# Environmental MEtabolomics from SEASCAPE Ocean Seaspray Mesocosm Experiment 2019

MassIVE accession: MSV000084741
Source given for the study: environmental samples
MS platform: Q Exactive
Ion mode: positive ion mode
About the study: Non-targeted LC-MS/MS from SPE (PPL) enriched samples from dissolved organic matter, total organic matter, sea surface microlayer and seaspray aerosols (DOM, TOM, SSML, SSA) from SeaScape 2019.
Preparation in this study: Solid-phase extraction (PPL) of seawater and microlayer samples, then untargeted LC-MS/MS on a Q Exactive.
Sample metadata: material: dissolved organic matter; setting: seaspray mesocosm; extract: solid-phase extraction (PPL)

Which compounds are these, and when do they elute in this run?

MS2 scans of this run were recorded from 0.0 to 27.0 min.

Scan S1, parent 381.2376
83.0853 49 C6H11+
95.0853 176 C7H11+
105.0696 999 C8H9+
106.0729 59
109.1010 282 C8H13+
118.0497 185 C4H8NO3+
119.0854 601 C9H11+
131.0855 65 C10H11+
133.1010 52 C10H13+
145.1011 171 C11H13+
169.1012 121 C13H13+
185.1324 65 C14H17+
187.1480 102 C14H19+
196.1243 43
201.1636 230 C15H21+
211.1481 243
229.1586 679 C16H21O+
230.1618 86
246.1851 739 C16H24NO+
247.1885 88
280.1537 41 C15H22NO4+
381.2380 391 precursor
Scan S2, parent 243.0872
172.0870 110 C10H10N3+ (C2HNO2 lost)
173.0904 8
174.1026 13
190.0975 5
200.0818 12 C11H10N3O+ (HNCO lost)
216.0768 139 C11H10N3O2+ (HCN lost)
217.0802 12
218.0925 30
243.0877 999 precursor
Scan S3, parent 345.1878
273.1674 740 C12H26NaO5+ (C3H4O2 lost)
274.1708 87
345.1883 999 precursor
Scan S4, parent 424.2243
91.0539 29
93.0694 29
119.0853 27
125.0595 55 C7H9O2+
126.0548 104 C6H8NO2+
127.0308 49 C7H8Cl+
128.0704 25
140.0697 23
152.0705 288 C8H10NO2+
161.0357 25
166.0861 53 C9H12NO2+
188.1430 36
216.1382 62 C14H18NO+
232.1332 31
234.1486 415 C14H20NO2+
264.1960 48 C16H26NO2+
352.2278 34
370.2361 34
376.2000 25
388.2041 163 C23H31ClNO2+ (2 H2O lost)
406.2142 999 C23H33ClNO3+ (H2O lost)
424.2266 72 precursor
Scan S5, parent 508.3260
93.0694 20
110.0962 786 C7H12N+
111.0992 21
250.1788 20
350.2682 28
416.3156 133 C26H42NO3+ (C2H4O4 lost)
434.3261 268 C26H44NO4+ (C2H2O3 lost)
435.2571 30
454.2946 35
462.3236 30
472.3055 415 C28H42NO5+ (2 H2O lost)
473.3076 31
490.3160 999 C28H44NO6+ (H2O lost)
491.3195 77
508.3283 384 precursor
Scan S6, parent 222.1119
57.0690 41 C4H9+
74.0953 53 C4H12N+
130.0286 26
148.0392 770 C8H6NO2+ (C4H10O lost)
149.0231 999 C8H5O3+ (C4H11N lost)
176.1051 21
204.1016 707 C12H14NO2+ (H2O lost)
222.1133 93 precursor
Scan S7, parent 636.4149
73.0643 27
87.0437 140 C4H7O2+
89.0593 999 C4H9O2+
90.0626 67
103.0385 28
107.0698 64 C4H11O3+
117.0903 22
122.0704 30
131.0699 34
133.0856 558 C6H13O3+
134.0890 47
177.1129 48
Scan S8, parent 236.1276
71.0853 82 C5H11+
88.1118 100 C5H14N+
148.0391 588 C8H6NO2+ (C5H12O lost)
149.0231 999 C8H5O3+ (C5H13N lost)
163.0385 39
190.0608 27
218.1172 810 C13H16NO2+ (H2O lost)
236.1269 76 precursor
Scan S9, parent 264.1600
88.0754 292 C4H10NO+
91.0534 25
99.0436 108 C5H7O2+
120.0805 999 C8H10N+
124.0755 57 C7H10NO+
152.0697 54 C8H10NO2+
153.0726 25
164.1059 26
176.1066 125 C11H14NO+ (C4H8O2 lost)
177.0897 25
180.1378 35
190.1220 92 C12H16NO+ (C3H6O2 lost)
204.1003 71
208.1318 28
218.1168 40 C13H16NO2+ (C2H6O lost)
232.0951 41
236.0750 143
246.1116 61
246.1486 114 C15H20NO2+ (H2O lost)
249.1247 26
264.1589 182 precursor
Scan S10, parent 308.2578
59.0489 79 C3H7O+
69.0696 909 C5H9+
70.0729 42
84.0805 54 C5H10N+
86.0598 71 C4H8NO+
87.0437 140 C4H7O2+
98.0598 161 C5H8NO+
102.0547 143 C4H8NO2+
104.0704 999 C4H10NO2+
116.0704 605 C5H10NO2+
152.1069 64 C9H14NO+
166.1590 126 C11H20N+
170.1175 848 C9H16NO2+
171.1209 58
172.1331 753 C9H18NO2+
173.1366 54
184.1330 205 C10H18NO2+
238.1801 450 C14H24NO2+ (C5H10 lost)
239.1833 47
240.1957 870 C14H26NO2+ (C5H8 lost)
241.1989 105
308.2586 179 precursor
Scan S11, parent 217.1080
163.0499 24
172.0866 999 C10H10N3+ (CH3NO lost)
174.1022 31
190.0972 193 C10H12N3O+ (HCN lost)
217.1077 788 precursor
Scan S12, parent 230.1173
72.0442 506 C3H6NO+
83.0854 177 C6H11+
115.0388 30
130.0286 75
148.0393 999 C8H6NO2+ (C6H10 lost)
157.0647 37
185.0597 679 C12H9O2+ (C2H7N lost)
202.0497 27
202.0865 45 C12H12NO2+ (C2H4 lost)
202.1216 117 C13H16NO+ (CO lost)
212.0704 41
215.0852 36
230.1197 489 precursor
Scan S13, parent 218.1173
71.0853 101 C5H11+
130.0286 88
148.0392 999 C8H6NO2+ (C5H10 lost)
218.1175 577 precursor
Scan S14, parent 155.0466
98.9838 999 H4O4P+ (C4H8 lost)
116.9944 62
127.0152 128 C2H8O4P+ (C2H4 lost)
Scan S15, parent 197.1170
93.0696 48 C7H9+
107.0853 198 C8H11+ (C3H6O3 lost)
109.1009 29 C8H13+ (C3H4O3 lost)
119.0852 22 C9H11+ (C2H6O3 lost)
121.0646 29 C8H9O+ (C3H8O2 lost)
133.1010 219 C10H13+ (CH2O2 + H2O lost)
135.1167 416 C10H15+ (CH2O3 lost)
137.0595 25 C8H9O2+ (C3H8O lost)
137.0960 43 C9H13O+ (C2H4O2 lost)
151.1116 53 C10H15O+ (CH2O2 lost)
161.0960 236 C11H13O+ (2 H2O lost)
179.1065 999 C11H15O2+ (H2O lost)
197.1172 737 precursor
Scan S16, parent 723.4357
87.0438 208 C4H7O2+
89.0594 999 C4H9O2+ from *CCOCCO
103.0387 58 C4H7O3+
107.0701 43 C4H11O3+ from *OCCOCCO
122.0704 57
133.0859 452 C6H13O3+ from *CCOCCOCCO
Scan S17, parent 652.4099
87.0437 150 C4H7O2+
89.0594 999 C4H9O2+
90.0626 33
107.0698 59
117.0910 21 C6H13O2+
131.0702 34 C6H11O3+
133.0857 537 C6H13O3+
134.0886 27
177.1118 55 C8H17O4+
Scan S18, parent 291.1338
124.0755 63 C7H10NO+
138.0912 118 C8H12NO+
140.0704 119 C7H10NO2+
154.0497 187 C7H8NO3+
200.1068 68 C13H14NO+ (C2H5NO3 lost)
216.1022 52 C13H14NO2+ (C2H5NO2 lost)
218.1174 55 C13H16NO2+ (C2H3NO2 lost)
228.1018 388 C14H14NO2+ (CH5NO2 lost)
229.1092 45 C14H15NO2+•
231.1125 48 C13H15N2O2+ (C2H4O2 lost)
242.1047 152 C14H14N2O2+•
243.1126 146 C14H15N2O2+ (CH4O2 lost)
244.1205 67 C14H16N2O2+•
245.1287 260 C14H17N2O2+ (CH2O2 lost)
246.1122 272 C14H16NO3+ (CH3NO lost)
255.1127 115 C15H15N2O2+ (2 H2O lost)
256.0968 55 C15H14NO3+ (H2O + NH3 lost)
260.1158 47 C14H16N2O3+•
261.1231 57 C14H17N2O3+ (CH2O lost)
273.1235 288 C15H17N2O3+ (H2O lost)
274.1071 208 C15H16NO4+ (NH3 lost)
291.1323 999 precursor
Scan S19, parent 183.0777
98.9839 999 H4O4P+ (C6H12 lost)
116.9946 56
127.0153 480 C2H8O4P+ (C4H8 lost)
155.0467 153 C4H12O4P+ (C2H4 lost)
183.0793 39 precursor

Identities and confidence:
S1 (381.2376): Precursor ion composition C20H33N2O5+; no structure assigned. Observed at 480 s.
S2 (243.0872): lumichrome, C12H10N4O2, [M+H]+, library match (level 2). SMILES Cc1cc2nc3[nH]c(=O)[nH]c(=O)c3nc2cc1C. Observed at 465 s.
S3 (345.1878): C15H30NaO7+; most likely C15H30O7 as [M+Na]+. No structure assigned. Observed at 517 s.
Ranked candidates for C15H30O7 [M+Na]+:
- CC(O)COC(C)COC(C)COC(C)COCCC(=O)O 0.22
- CC(O)COC(C)COC(C)COC(C)COC(C)C(=O)O (in silico) 0.12
- CCCCOCCOCCOCCOCCOCCC(=O)O 0.07
- not listed 0.59
S4 (424.2243): C23H35ClNO4+; most likely C23H34ClNO4 as [M+H]+. No structure assigned. Observed at 520 s.
S5 (508.3260): Ion formula C28H46NO7+; adduct and structure open. Observed at 541 s.
S6 (222.1119): C12H16NO3+; most likely C12H15NO3 as [M+H]+. No structure assigned. Confidence 1.00. Observed at 429 s.
Ranked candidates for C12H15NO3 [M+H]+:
- 2-(butylcarbamoyl)benzoic acid, CCCCNC(=O)c1ccccc1C(=O)O 0.12
- 2-(2-methylpropylcarbamoyl)benzoic acid, CC(C)CNC(=O)c1ccccc1C(=O)O 0.09
- not listed 0.79
S7 (636.4149): C28H62NO14+; most likely C28H58O14 as [M+NH4]+. No structure assigned. Confidence 0.94. Observed at 404 s.
Ranked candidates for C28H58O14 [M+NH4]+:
- CCOCCOCCOCCOCCOCCOCCOCCOCCOCCOCCOCCOCCOCCO 0.19
- OCCOCCOCCOCCOCCOCCOCCCCOCCOCCOCCOCCOCCOCCO (in silico) 0.13
- not listed 0.68
S8 (236.1276): C13H18NO3+; most likely C13H17NO3 as [M+H]+. No structure assigned. Class: Benzene and substituted derivatives. Observed at 544 s.
Ranked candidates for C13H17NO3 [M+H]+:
- 2-(2-methylbutylcarbamoyl)benzoic acid, CCC(C)CNC(=O)c1ccccc1C(=O)O 0.20
- 2-(3-methylbutylcarbamoyl)benzoic acid, CC(C)CCNC(=O)c1ccccc1C(=O)O 0.05
- not listed 0.75
S9 (264.1600): C15H22NO3+; most likely C15H21NO3 as [M+H]+. No structure assigned. Observed at 537 s.
S10 (308.2578): Ion formula C19H34NO2+; adduct and structure open. Confidence 1.00. Observed at 494 s.
S11 (217.1080): C11H13N4O+; most likely C11H12N4O as [M+H]+. No structure assigned. Observed at 488 s.
S12 (230.1173): Ion formula C14H16NO2+; adduct and structure open. Confidence 0.99. Observed at 528 s.
S13 (218.1173): Ion formula C13H16NO2+; adduct and structure open. Observed at 539 s.
Ranked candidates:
- 2-pentylisoindole-1,3-dione, CCCCCN1C(=O)c2ccccc2C1=O as [M+H]+ 0.17
- 2-(2,2-dimethylpropyl)isoindole-1,3-dione, CC(C)(C)CN1C(=O)c2ccccc2C1=O as [M+H]+ 0.05
- 2-[(2S)-2-methylbutyl]isoindole-1,3-dione, CCC(C)CN1C(=O)c2ccccc2C1=O as [M+H]+ 0.05
- 2-(3-methylbutyl)isoindole-1,3-dione, CC(C)CCN1C(=O)c2ccccc2C1=O as [M+H]+ 0.05
- 2-(3-methylbutylcarbamoyl)benzoic acid, CC(C)CCNC(=O)c1ccccc1C(=O)O as [M+H-H2O]+ 0.03
- not listed 0.65
S14 (155.0466): Ion formula C4H12O4P+; adduct and structure open. May be an in-source fragment. Confidence 1.00. Observed at 452 s.
S15 (197.1170): Loliolide, C11H16O3, [M+H]+, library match (level 2). SMILES CC1(C)CC(O)CC2(C)OC(=O)C=C12. Observed at 410 s.
S16 (723.4357): Best structure, with high confidence: HO-PEG16-OH, OCCOCCOCCOCCOCCOCCOCCOCCOCCOCCOCCOCCOCCOCCOCCOCCO (C32H66O17, [M+H]+). Observed at 478 s.
Ranked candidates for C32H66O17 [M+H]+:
- HO-PEG16-OH, OCCOCCOCCOCCOCCOCCOCCOCCOCCOCCOCCOCCOCCOCCOCCOCCO 0.94
- not listed 0.06
S17 (652.4099): Formula C28H58O15, ion [M+NH4]+. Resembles HO-PEG14-OH (OCCOCCOCCOCCOCCOCCOCCOCCOCCOCCOCCOCCOCCOCCO) but not peak for peak; possibly an isomer. Observed at 422 s.
S18 (291.1338): C15H19N2O4+; most likely C15H18N2O4 as [M+H]+. No structure assigned. Observed at 462 s.
S19 (183.0777): Best structure, with high confidence: Triethyl phosphate, CCOP(=O)(OCC)OCC (C6H15O4P, [M+H]+). Observed at 435 s.
Ranked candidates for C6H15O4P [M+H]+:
- Triethyl phosphate, CCOP(=O)(OCC)OCC 0.98
- not listed 0.02
